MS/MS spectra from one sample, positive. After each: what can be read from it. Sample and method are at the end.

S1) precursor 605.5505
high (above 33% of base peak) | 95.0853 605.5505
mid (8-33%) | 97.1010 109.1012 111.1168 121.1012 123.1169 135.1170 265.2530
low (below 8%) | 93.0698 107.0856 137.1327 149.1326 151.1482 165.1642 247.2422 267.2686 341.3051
The ion is C39H73O4+. Estimated probability 1.00. Elutes at 24.6 min.
Assigned peaks: 605.5505 = C39H73O4+ (precursor) | 341.3051 = C21H41O3+ | 267.2686 = C18H35O+ | 265.2530 = C18H33O+ | 247.2422 = C18H31+ | 165.1642 = C12H21+ | 151.1482 = C11H19+ | 149.1326 = C11H17+ | 137.1327 = C10H17+ | 135.1170 = C10H15+ | 123.1169 = C9H15+ | 121.1012 = C9H13+ | 111.1168 = C8H15+ | 109.1012 = C8H13+ | 107.0856 = C8H11+ | 97.1010 = C7H13+ | 95.0853 = C7H11+ | 93.0698 = C7H9+

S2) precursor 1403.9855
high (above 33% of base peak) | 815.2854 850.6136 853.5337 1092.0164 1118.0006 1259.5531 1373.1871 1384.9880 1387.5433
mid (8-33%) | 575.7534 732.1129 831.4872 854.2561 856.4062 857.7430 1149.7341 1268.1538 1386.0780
Unassigned. Elutes at 25.0 min.

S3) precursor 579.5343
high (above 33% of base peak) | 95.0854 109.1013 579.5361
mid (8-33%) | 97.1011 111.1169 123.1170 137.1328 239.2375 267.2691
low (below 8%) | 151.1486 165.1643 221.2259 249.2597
The ion is C37H71O4+. Estimated probability 1.00. Elutes at 24.6 min.
Assigned peaks: 579.5361 = C37H71O4+ (precursor) | 267.2691 = C18H35O+ | 239.2375 = C16H31O+ | 221.2259 = C16H29+ | 165.1643 = C12H21+ | 151.1486 = C11H19+ | 137.1328 = C10H17+ | 123.1170 = C9H15+ | 111.1169 = C8H15+ | 109.1013 = C8H13+ | 97.1011 = C7H13+ | 95.0854 = C7H11+

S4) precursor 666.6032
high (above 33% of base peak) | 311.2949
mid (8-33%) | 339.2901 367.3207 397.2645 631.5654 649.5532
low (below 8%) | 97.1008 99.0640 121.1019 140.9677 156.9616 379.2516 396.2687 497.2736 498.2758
Head-group and chain ions give diacylglycerol: DG 18:1_20:1, C41H76O5, [M+NH4]+. Elutes at 24.6 min.
Assigned peaks: 631.5654 = C41H75O4+ (loss of H2O + NH3) | 367.3207 = C23H43O3+ | 339.2901 = C21H39O3+ | 311.2949 = C20H39O2+ | 121.1019 = C9H13+ | 97.1008 = C7H13+

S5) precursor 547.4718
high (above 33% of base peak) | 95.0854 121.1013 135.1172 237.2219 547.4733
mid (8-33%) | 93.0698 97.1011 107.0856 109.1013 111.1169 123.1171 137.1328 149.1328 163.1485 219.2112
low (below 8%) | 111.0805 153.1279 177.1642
The ion is C35H63O4+. Estimated probability 0.97. Elutes at 24.6 min.
Assigned peaks: 547.4733 = C35H63O4+ (precursor) | 237.2219 = C16H29O+ | 219.2112 = C16H27+ | 177.1642 = C13H21+ | 163.1485 = C12H19+ | 153.1279 = C10H17O+ | 149.1328 = C11H17+ | 137.1328 = C10H17+ | 135.1172 = C10H15+ | 123.1171 = C9H15+ | 121.1013 = C9H13+ | 111.1169 = C8H15+ | 111.0805 = C7H11O+ | 109.1013 = C8H13+ | 107.0856 = C8H11+ | 97.1011 = C7H13+ | 95.0854 = C7H11+ | 93.0698 = C7H9+

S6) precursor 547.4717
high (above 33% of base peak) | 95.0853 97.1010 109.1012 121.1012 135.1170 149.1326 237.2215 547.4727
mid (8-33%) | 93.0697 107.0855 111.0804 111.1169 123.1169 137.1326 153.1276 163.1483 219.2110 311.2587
Ion C35H63O4+, likely [M+H-H2O]+ of C35H64O5; structure open. Class: Glycerolipids. Estimated probability 0.92. Elutes at 25.0 min.
Assigned peaks: 547.4727 = C35H63O4+ (precursor) | 311.2587 = C19H35O3+ | 237.2215 = C16H29O+ | 219.2110 = C16H27+ | 163.1483 = C12H19+ | 153.1276 = C10H17O+ | 149.1326 = C11H17+ | 137.1326 = C10H17+ | 135.1170 = C10H15+ | 123.1169 = C9H15+ | 121.1012 = C9H13+ | 111.1169 = C8H15+ | 111.0804 = C7H11O+ | 109.1012 = C8H13+ | 107.0855 = C8H11+ | 97.1010 = C7H13+ | 95.0853 = C7H11+ | 93.0697 = C7H9+

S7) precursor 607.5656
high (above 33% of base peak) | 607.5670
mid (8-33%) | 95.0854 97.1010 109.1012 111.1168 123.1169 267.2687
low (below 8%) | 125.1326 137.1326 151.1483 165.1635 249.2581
The ion is C39H75O4+. Estimated probability 1.00. Elutes at 25.3 min.
Assigned peaks: 607.5670 = C39H75O4+ (precursor) | 267.2687 = C18H35O+ | 249.2581 = C18H33+ | 165.1635 = C12H21+ | 151.1483 = C11H19+ | 137.1326 = C10H17+ | 125.1326 = C9H17+ | 123.1169 = C9H15+ | 111.1168 = C8H15+ | 109.1012 = C8H13+ | 97.1010 = C7H13+ | 95.0854 = C7H11+

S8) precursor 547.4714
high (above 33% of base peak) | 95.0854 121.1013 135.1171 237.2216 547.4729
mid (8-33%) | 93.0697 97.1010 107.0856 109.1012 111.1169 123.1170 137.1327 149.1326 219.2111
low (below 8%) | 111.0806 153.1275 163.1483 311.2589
Ion C35H63O4+, likely [M+H-H2O]+ of C35H64O5; structure open. Estimated probability 0.92. Elutes at 24.8 min.
Assigned peaks: 547.4729 = C35H63O4+ (precursor) | 311.2589 = C19H35O3+ | 237.2216 = C16H29O+ | 219.2111 = C16H27+ | 163.1483 = C12H19+ | 153.1275 = C10H17O+ | 149.1326 = C11H17+ | 137.1327 = C10H17+ | 135.1171 = C10H15+ | 123.1170 = C9H15+ | 121.1013 = C9H13+ | 111.1169 = C8H15+ | 111.0806 = C7H11O+ | 109.1012 = C8H13+ | 107.0856 = C8H11+ | 97.1010 = C7H13+ | 95.0854 = C7H11+ | 93.0697 = C7H9+

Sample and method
Organism: Homo sapiens
MS platform: LTQ Orbitrap Velos
Material: cultured cells (lipid extract)
Method: positive ion mode lipidomics, LC-MS/MS
Time: 72 h
Dose: 30 uM
Strain: Huh7 cell line
Data set: A global lipid map defines a network essential for Zika virus replication
